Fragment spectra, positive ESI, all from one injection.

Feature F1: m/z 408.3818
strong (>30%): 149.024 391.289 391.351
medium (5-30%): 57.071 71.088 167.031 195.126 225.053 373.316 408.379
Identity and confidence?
Not annotated. Retention time: 243 s.

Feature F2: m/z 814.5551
strong (>30%): 814.554 [C44H81NO10P+ (precursor)]
medium (5-30%): 184.072 629.557 796.520 [C44H77O10P+•] 796.560
weak (<5%): 478.329 [C24H49NO6P+] 655.486 [C41H68O4P+] 726.467 [C39H69NO9P+] 778.492 780.555
What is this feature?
Level 3: PS 38:3 | C44H80NO10P | [M+H]+. Retention time: 271 s.

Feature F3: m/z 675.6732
strong (>30%): 338.342 [C22H44NO+]
medium (5-30%): 303.305 [C22H39+] 321.315 [C22H41O+] 675.675 [C44H87N2O2+ (precursor)]
What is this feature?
Ion formula C44H87N2O2+; adduct and structure open. Retention time: 273 s.

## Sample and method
Species: Mus musculus
Material: Kidney
Method: positive ion mode
Health: diabetic
Genotype: db/db diabetic
Data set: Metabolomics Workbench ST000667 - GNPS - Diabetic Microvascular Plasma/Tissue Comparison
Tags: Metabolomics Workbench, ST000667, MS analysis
